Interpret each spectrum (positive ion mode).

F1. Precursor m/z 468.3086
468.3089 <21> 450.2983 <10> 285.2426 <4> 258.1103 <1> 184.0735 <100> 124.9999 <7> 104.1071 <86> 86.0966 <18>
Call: Lipid: LPC 14:0 (C22H46NO7P, [M+H]+). RT = 571 s.
Peak formulas, by exact mass: 468.3089: precursor | 450.2983: C22H45NO6P+ (loss of H2O) | 184.0735: C5H15NO4P+ | 124.9999: C2H6O4P+ | 104.1071: C5H14NO+ | 86.0966: C5H12N+

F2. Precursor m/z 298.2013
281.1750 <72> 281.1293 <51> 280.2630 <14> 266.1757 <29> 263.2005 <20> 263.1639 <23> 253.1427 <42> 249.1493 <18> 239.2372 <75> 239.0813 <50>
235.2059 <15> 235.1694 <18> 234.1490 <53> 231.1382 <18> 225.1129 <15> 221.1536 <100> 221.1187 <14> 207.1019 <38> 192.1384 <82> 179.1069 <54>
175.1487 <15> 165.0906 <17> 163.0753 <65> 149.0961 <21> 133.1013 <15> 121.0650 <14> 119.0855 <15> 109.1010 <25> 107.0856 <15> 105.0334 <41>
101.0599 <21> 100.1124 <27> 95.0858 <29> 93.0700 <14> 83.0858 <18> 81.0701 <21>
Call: Ion formula C16H28NO4+; adduct and structure open. RT = 571 s.
Peak formulas, by exact mass: 281.1750: C16H25O4+ (loss of NH3) | 266.1757: C15H24NO3+ (loss of CH4O) | 263.1639: C16H23O3+ (loss of H2O + NH3) | 253.1427: C14H21O4+ (loss of C2H7N) | 249.1493: C15H21O3+ (loss of CH7NO) | 235.1694: C15H23O2+ (loss of CH5NO2) | 234.1490: C14H20NO2+ (loss of C2H8O2) | 231.1382: C15H19O2+ (loss of CH9NO2) | 225.1129: C12H17O4+ (loss of C4H11N) | 221.1536: C14H21O2+ (loss of C2H7NO2) | 192.1384: C12H18NO+ | 179.1069: C11H15O2+ | 175.1487: C13H19+ | 165.0906: C10H13O2+ | 163.0753: C10H11O2+ | 149.0961: C10H13O+ | 133.1013: C10H13+ | 121.0650: C8H9O+ | 119.0855: C9H11+ | 109.1010: C8H13+ | 107.0856: C8H11+ | 105.0334: C7H5O+ | 101.0599: C5H9O2+ | 95.0858: C7H11+ | 93.0700: C7H9+ | 83.0858: C6H11+ | 81.0701: C6H9+

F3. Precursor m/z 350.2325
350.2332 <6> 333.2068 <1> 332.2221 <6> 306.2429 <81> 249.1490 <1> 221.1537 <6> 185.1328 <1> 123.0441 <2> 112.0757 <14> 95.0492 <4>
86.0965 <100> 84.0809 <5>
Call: Ion formula C20H32NO4+; adduct and structure open. RT = 575 s.
Peak formulas, by exact mass: 350.2332: precursor | 332.2221: C20H30NO3+ (loss of H2O) | 306.2429: C19H32NO2+ (loss of CO2) | 221.1537: C14H21O2+ | 112.0757: C6H10NO+ | 86.0965: C5H12N+ | 84.0809: C5H10N+

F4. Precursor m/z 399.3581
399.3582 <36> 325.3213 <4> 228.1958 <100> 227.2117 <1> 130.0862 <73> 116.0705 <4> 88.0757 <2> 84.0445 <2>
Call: C23H47N2O3+; most likely C23H46N2O3 as [M+H]+. No structure assigned. Likely class: Carboxylic acids and derivatives. RT = 578 s.
Peak formulas, by exact mass: 399.3582: precursor | 228.1958: C13H26NO2+ | 130.0862: C6H12NO2+ | 116.0705: C5H10NO2+

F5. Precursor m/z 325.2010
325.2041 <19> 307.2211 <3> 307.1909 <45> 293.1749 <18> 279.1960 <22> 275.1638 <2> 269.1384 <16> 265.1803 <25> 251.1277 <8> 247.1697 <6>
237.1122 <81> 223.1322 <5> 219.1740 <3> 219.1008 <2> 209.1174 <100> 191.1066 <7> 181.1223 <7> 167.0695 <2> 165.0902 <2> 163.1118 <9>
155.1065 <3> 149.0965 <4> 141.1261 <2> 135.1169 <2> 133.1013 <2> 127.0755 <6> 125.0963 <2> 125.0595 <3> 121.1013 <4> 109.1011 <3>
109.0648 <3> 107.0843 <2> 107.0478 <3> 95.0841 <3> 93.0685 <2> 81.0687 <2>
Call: Ion formula C18H29O5+; adduct and structure open. RT = 580 s.
Peak formulas, by exact mass: 325.2041: precursor | 307.1909: C18H27O4+ (loss of H2O) | 293.1749: C17H25O4+ (loss of CH4O) | 279.1960: C17H27O3+ (loss of CH2O2) | 269.1384: C14H21O5+ (loss of C4H8) | 265.1803: C16H25O3+ (loss of C2H4O2) | 251.1277: C14H19O4+ (loss of C4H10O) | 247.1697: C16H23O2+ (loss of C2H6O3) | 237.1122: C13H17O4+ (loss of C5H12O) | 223.1322: C13H19O3+ | 209.1174: C12H17O3+ | 191.1066: C12H15O2+ | 181.1223: C11H17O2+ | 163.1118: C11H15O+ | 127.0755: C7H11O2+

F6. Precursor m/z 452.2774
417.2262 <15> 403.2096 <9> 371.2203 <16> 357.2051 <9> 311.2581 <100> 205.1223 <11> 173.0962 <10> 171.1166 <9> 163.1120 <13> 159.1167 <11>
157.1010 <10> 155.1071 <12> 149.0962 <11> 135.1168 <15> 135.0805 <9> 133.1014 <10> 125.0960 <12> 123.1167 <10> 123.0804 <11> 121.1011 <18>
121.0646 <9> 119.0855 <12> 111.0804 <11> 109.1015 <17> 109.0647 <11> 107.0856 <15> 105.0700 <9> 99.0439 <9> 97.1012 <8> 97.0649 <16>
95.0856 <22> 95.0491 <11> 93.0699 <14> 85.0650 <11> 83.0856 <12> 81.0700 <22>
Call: Fragments are those of a lysophosphatidylethanolamine. Mass fits LPE 16:1, C21H42NO7P, as [M+H]+. The chain is known only by its carbons and double bonds. RT = 580 s.
Peak formulas, by exact mass: 371.2203: C16H36O7P+ (loss of C5H7N) | 311.2581: C19H35O3+ | 205.1223: C13H17O2+ | 173.0962: C12H13O+ | 171.1166: C13H15+ | 163.1120: C11H15O+ | 159.1167: C12H15+ | 157.1010: C12H13+ | 155.1071: C9H15O2+ | 149.0962: C10H13O+ | 135.1168: C10H15+ | 135.0805: C9H11O+ | 133.1014: C10H13+ | 125.0960: C8H13O+ | 123.1167: C9H15+ | 123.0804: C8H11O+ | 121.1011: C9H13+ | 121.0646: C8H9O+ | 119.0855: C9H11+ | 111.0804: C7H11O+ | 109.1015: C8H13+ | 109.0647: C7H9O+ | 107.0856: C8H11+ | 105.0700: C8H9+ | 99.0439: C5H7O2+ | 97.1012: C7H13+ | 97.0649: C6H9O+ | 95.0856: C7H11+ | 95.0491: C6H7O+ | 93.0699: C7H9+ | 85.0650: C5H9O+ | 83.0856: C6H11+ | 81.0700: C6H9+

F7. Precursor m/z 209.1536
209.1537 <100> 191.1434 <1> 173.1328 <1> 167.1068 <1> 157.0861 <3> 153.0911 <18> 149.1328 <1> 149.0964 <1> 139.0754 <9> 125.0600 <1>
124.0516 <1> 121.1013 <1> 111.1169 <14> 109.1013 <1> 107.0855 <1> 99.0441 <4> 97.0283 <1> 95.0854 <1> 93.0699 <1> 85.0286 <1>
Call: Ion formula C13H21O2+; adduct and structure open. RT = 582 s.
Peak formulas, by exact mass: 209.1537: precursor | 191.1434: C13H19O+ (loss of H2O) | 173.1328: C13H17+ (loss of 2 H2O) | 167.1068: C10H15O2+ (loss of C3H6) | 153.0911: C9H13O2+ (loss of C4H8) | 139.0754: C8H11O2+ (loss of C5H10) | 111.1169: C8H15+ (loss of C5H6O2) | 107.0855: C8H11+ | 99.0441: C5H7O2+ | 97.0283: C5H5O2+ | 93.0699: C7H9+

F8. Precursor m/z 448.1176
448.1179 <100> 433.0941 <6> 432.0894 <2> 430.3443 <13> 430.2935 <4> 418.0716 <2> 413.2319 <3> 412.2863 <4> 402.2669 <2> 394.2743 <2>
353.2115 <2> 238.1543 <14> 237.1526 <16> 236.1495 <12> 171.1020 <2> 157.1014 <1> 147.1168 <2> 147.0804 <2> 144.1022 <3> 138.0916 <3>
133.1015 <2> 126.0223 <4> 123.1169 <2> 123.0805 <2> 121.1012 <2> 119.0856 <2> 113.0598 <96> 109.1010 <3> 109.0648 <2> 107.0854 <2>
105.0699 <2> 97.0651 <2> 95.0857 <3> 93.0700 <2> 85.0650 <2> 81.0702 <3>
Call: Not annotated. RT = 588 s

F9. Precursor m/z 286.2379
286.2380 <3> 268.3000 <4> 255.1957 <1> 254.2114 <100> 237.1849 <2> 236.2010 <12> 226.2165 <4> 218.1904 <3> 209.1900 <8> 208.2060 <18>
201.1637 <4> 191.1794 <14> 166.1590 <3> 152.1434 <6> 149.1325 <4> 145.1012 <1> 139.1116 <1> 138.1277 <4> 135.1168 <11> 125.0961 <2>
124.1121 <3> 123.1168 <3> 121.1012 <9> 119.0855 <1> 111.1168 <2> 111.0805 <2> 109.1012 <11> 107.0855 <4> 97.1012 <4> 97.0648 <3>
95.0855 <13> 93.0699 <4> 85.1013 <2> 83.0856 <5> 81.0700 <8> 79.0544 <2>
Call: Ion formula C16H32NO3+; adduct and structure open. RT = 590 s.
Peak formulas, by exact mass: 286.2380: precursor | 254.2114: C15H28NO2+ (loss of CH4O) | 236.2010: C15H26NO+ (loss of CH6O2) | 209.1900: C14H25O+ (loss of C2H7NO2) | 208.2060: C14H26N+ (loss of C2H6O3) | 191.1794: C14H23+ (loss of C2H9NO3) | 152.1434: C10H18N+ | 138.1277: C9H16N+ | 135.1168: C10H15+ | 121.1012: C9H13+ | 109.1012: C8H13+ | 107.0855: C8H11+ | 97.1012: C7H13+ | 95.0855: C7H11+ | 83.0856: C6H11+ | 81.0700: C6H9+

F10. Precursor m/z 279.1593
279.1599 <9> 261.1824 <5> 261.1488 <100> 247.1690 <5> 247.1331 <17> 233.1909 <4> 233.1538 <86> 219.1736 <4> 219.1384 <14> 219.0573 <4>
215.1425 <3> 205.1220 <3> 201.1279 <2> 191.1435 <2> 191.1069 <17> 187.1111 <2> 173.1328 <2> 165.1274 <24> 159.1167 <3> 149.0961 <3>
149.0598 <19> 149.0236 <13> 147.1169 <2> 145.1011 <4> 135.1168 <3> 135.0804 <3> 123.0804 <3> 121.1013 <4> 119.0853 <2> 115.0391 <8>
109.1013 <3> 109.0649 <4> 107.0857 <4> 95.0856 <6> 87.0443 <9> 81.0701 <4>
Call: C16H23O4+; most likely C16H22O4 as [M+H]+. No structure assigned. RT = 591 s.
Peak formulas, by exact mass: 279.1599: precursor | 261.1488: C16H21O3+ (loss of H2O) | 247.1331: C15H19O3+ (loss of CH4O) | 233.1538: C15H21O2+ (loss of CH2O2) | 219.1384: C14H19O2+ (loss of C2H4O2) | 191.1069: C12H15O2+ (loss of C4H8O2) | 165.1274: C11H17O+ | 149.0598: C9H9O2+ | 149.0236: C8H5O3+ | 115.0391: C5H7O3+ | 109.0649: C7H9O+ | 107.0857: C8H11+ | 95.0856: C7H11+ | 87.0443: C4H7O2+

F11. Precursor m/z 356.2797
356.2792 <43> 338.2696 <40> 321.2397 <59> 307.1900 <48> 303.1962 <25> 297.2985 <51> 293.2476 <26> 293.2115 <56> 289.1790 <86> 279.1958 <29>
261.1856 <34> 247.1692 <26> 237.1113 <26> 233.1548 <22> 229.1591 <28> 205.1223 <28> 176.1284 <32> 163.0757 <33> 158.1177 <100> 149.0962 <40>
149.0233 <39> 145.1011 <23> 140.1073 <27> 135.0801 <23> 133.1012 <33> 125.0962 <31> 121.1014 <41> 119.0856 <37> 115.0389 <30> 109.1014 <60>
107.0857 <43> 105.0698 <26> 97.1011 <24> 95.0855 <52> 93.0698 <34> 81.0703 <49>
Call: Ion formula C20H38NO4+; adduct and structure open. RT = 592 s.
Peak formulas, by exact mass: 356.2792: precursor | 338.2696: C20H36NO3+ (loss of H2O) | 293.2476: C19H33O2+ (loss of CH5NO2) | 293.2115: C18H29O3+ (loss of C2H9NO) | 279.1958: C17H27O3+ (loss of C3H11NO) | 261.1856: C17H25O2+ (loss of C3H13NO2) | 176.1284: C8H18NO3+ | 163.0757: C10H11O2+ | 158.1177: C8H16NO2+ | 149.0962: C10H13O+ | 145.1011: C11H13+ | 135.0801: C9H11O+ | 133.1012: C10H13+ | 125.0962: C8H13O+ | 121.1014: C9H13+ | 119.0856: C9H11+ | 115.0389: C5H7O3+ | 109.1014: C8H13+ | 107.0857: C8H11+ | 105.0698: C8H9+ | 97.1011: C7H13+ | 95.0855: C7H11+ | 93.0698: C7H9+ | 81.0703: C6H9+

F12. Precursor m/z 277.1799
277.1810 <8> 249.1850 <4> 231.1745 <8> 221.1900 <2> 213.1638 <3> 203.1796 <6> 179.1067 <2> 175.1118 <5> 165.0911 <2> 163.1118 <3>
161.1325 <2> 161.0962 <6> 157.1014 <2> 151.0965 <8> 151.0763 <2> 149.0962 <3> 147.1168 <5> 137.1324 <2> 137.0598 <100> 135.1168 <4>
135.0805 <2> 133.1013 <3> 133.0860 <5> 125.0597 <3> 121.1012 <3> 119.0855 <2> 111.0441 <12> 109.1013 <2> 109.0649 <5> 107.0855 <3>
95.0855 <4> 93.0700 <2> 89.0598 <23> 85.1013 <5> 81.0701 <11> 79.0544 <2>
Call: Ion formula C17H25O3+; adduct and structure open. RT = 593 s.
Peak formulas, by exact mass: 277.1810: precursor | 249.1850: C16H25O2+ (loss of CO) | 231.1745: C16H23O+ (loss of CH2O2) | 203.1796: C15H23+ (loss of C2H2O3) | 175.1118: C12H15O+ | 161.0962: C11H13O+ | 147.1168: C11H15+ | 137.0598: C8H9O2+ | 111.0441: C6H7O2+ | 109.0649: C7H9O+ | 85.1013: C6H13+ | 81.0701: C6H9+

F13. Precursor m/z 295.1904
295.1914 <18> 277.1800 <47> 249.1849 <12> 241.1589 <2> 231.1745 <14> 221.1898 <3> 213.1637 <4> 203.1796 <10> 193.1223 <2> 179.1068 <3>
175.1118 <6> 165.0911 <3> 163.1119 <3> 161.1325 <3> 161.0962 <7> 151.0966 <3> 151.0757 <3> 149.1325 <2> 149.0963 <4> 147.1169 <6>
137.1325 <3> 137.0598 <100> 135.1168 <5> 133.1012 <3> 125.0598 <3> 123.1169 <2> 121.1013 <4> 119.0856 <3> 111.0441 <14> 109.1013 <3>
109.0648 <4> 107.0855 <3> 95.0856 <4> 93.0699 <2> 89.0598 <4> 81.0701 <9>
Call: Ion formula C17H27O4+; adduct and structure open. RT = 594 s.
Peak formulas, by exact mass: 295.1914: precursor | 277.1800: C17H25O3+ (loss of H2O) | 249.1849: C16H25O2+ (loss of CH2O2) | 231.1745: C16H23O+ (loss of CH2O2 + H2O) | 213.1637: C16H21+ (loss of CH6O4) | 203.1796: C15H23+ (loss of C2H4O4) | 175.1118: C12H15O+ | 161.0962: C11H13O+ | 149.0963: C10H13O+ | 147.1169: C11H15+ | 137.0598: C8H9O2+ | 135.1168: C10H15+ | 111.0441: C6H7O2+ | 95.0856: C7H11+ | 81.0701: C6H9+

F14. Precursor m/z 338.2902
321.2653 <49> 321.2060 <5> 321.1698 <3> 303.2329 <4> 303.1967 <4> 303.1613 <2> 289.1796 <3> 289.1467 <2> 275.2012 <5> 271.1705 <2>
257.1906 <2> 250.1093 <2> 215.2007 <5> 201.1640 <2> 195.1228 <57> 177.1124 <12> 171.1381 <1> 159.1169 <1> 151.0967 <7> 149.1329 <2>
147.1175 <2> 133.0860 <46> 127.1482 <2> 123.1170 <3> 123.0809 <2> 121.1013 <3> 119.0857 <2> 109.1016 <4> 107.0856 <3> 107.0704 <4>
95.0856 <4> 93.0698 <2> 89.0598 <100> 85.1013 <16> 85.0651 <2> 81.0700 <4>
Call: C17H40NO5+; most likely C17H36O5 as [M+NH4]+. No structure assigned. Likely class: Organooxygen compounds. RT = 594 s.
Peak formulas, by exact mass: 195.1228: C8H19O5+ | 151.0967: C6H15O4+ | 107.0704: C4H11O3+ | 85.1013: C6H13+
Chance of each structure for C17H36O5 [M+NH4]+: 2-[2-[2-(2-nonoxyethoxy)ethoxy]ethoxy]ethanol, CCCCCCCCCOCCOCCOCCOCCO, p=0.34 | 2-[2-[2-[2-(7-methyloctoxy)ethoxy]ethoxy]ethoxy]ethanol, CC(C)CCCCCCOCCOCCOCCOCCO, p=0.06 | none of these, p=0.60

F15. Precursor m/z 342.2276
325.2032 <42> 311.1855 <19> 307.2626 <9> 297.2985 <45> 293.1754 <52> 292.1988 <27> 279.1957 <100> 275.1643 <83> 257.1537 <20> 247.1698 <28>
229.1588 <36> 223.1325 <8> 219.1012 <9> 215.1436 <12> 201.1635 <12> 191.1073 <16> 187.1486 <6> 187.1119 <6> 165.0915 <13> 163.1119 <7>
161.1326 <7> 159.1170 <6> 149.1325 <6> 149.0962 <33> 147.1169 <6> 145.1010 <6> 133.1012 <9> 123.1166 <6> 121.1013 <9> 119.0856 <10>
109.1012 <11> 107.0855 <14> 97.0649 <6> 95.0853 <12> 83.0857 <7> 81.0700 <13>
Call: C18H32NO5+; most likely C18H28O5 as [M+NH4]+. No structure assigned. RT = 596 s.
Peak formulas, by exact mass: 311.1855: C17H27O5+ (loss of CH5N) | 293.1754: C17H25O4+ (loss of CH7NO) | 279.1957: C17H27O3+ (loss of CH5NO2) | 275.1643: C17H23O3+ (loss of CH9NO2) | 257.1537: C17H21O2+ (loss of CH11NO3) | 247.1698: C16H23O2+ (loss of C2H9NO3) | 229.1588: C16H21O+ | 223.1325: C13H19O3+ | 215.1436: C15H19O+ | 201.1635: C15H21+ | 187.1486: C14H19+ | 187.1119: C13H15O+ | 165.0915: C10H13O2+ | 163.1119: C11H15O+ | 161.1326: C12H17+ | 159.1170: C12H15+ | 149.1325: C11H17+ | 149.0962: C10H13O+ | 147.1169: C11H15+ | 145.1010: C11H13+ | 133.1012: C10H13+ | 123.1166: C9H15+ | 121.1013: C9H13+ | 119.0856: C9H11+ | 109.1012: C8H13+ | 107.0855: C8H11+ | 97.0649: C6H9O+ | 95.0853: C7H11+ | 83.0857: C6H11+ | 81.0700: C6H9+

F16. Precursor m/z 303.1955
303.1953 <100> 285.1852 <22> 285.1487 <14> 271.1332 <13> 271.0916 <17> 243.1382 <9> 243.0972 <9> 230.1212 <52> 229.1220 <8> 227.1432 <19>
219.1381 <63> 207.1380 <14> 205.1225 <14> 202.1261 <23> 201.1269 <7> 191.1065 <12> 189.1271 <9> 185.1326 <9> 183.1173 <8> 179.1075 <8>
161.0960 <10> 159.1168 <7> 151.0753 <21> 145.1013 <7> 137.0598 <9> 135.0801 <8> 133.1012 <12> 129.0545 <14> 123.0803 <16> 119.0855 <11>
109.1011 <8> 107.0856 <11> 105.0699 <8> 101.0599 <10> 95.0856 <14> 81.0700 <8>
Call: Ion formula C19H27O3+; adduct and structure open. RT = 597 s.
Peak formulas, by exact mass: 303.1953: precursor | 285.1852: C19H25O2+ (loss of H2O) | 243.1382: C16H19O2+ (loss of C3H8O) | 229.1220: C15H17O2+ (loss of C4H10O) | 227.1432: C16H19O+ (loss of C3H8O2) | 219.1381: C14H19O2+ (loss of C5H8O) | 207.1380: C13H19O2+ (loss of C6H8O) | 205.1225: C13H17O2+ (loss of C6H10O) | 201.1269: C14H17O+ | 191.1065: C12H15O2+ | 189.1271: C13H17O+ | 185.1326: C14H17+ | 183.1173: C14H15+ | 179.1075: C11H15O2+ | 161.0960: C11H13O+ | 159.1168: C12H15+ | 151.0753: C9H11O2+ | 145.1013: C11H13+ | 137.0598: C8H9O2+ | 135.0801: C9H11O+ | 133.1012: C10H13+ | 129.0545: C6H9O3+ | 123.0803: C8H11O+ | 119.0855: C9H11+ | 109.1011: C8H13+ | 107.0856: C8H11+ | 105.0699: C8H9+ | 101.0599: C5H9O2+ | 95.0856: C7H11+ | 81.0700: C6H9+

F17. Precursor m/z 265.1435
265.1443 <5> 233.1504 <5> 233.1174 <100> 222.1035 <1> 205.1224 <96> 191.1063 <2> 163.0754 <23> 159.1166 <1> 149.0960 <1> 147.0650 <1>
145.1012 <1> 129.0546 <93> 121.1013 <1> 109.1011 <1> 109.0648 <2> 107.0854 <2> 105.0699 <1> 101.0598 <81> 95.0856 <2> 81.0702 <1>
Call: C15H21O4+; most likely C15H20O4 as [M+H]+. No structure assigned. RT = 600 s.
Peak formulas, by exact mass: 265.1443: precursor | 233.1174: C14H17O3+ (loss of CH4O) | 205.1224: C13H17O2+ (loss of C2H4O2) | 163.0754: C10H11O2+ | 129.0546: C6H9O3+ | 101.0598: C5H9O2+

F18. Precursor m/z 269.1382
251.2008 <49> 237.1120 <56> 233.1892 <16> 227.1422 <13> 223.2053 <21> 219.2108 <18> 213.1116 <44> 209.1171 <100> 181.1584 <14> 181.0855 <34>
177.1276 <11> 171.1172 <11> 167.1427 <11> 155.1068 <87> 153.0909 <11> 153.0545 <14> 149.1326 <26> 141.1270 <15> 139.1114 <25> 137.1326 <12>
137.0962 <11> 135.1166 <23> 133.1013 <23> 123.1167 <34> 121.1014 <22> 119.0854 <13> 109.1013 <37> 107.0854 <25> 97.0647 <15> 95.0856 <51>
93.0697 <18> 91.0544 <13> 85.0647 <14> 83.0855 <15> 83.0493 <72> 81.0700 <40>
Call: C14H21O5+; most likely C14H20O5 as [M+H]+. No structure assigned. RT = 601 s.
Peak formulas, by exact mass: 237.1120: C13H17O4+ (loss of CH4O) | 213.1116: C11H17O4+ (loss of C3H4O) | 209.1171: C12H17O3+ (loss of C2H4O2) | 181.1584: C12H21O+ (loss of C2O4) | 181.0855: C10H13O3+ (loss of C4H8O2) | 177.1276: C12H17O+ (loss of C2H4O4) | 171.1172: C13H15+ (loss of CH6O5) | 167.1427: C11H19O+ | 155.1068: C9H15O2+ | 153.0909: C9H13O2+ | 153.0545: C8H9O3+ | 149.1326: C11H17+ | 141.1270: C9H17O+ | 139.1114: C9H15O+ | 137.1326: C10H17+ | 137.0962: C9H13O+ | 135.1166: C10H15+ | 133.1013: C10H13+ | 123.1167: C9H15+ | 121.1014: C9H13+ | 119.0854: C9H11+ | 109.1013: C8H13+ | 107.0854: C8H11+ | 97.0647: C6H9O+ | 95.0856: C7H11+ | 93.0697: C7H9+ | 91.0544: C7H7+ | 85.0647: C5H9O+ | 83.0855: C6H11+ | 83.0493: C5H7O+ | 81.0700: C6H9+

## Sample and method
Source given for the study: Ocean Environmental Samples
MS platform: Q Exactive
Sample metadata: method: Q Exactive LC-MS
Data set: 220420 PlumesBlooms EnvMetabOrbi
Repository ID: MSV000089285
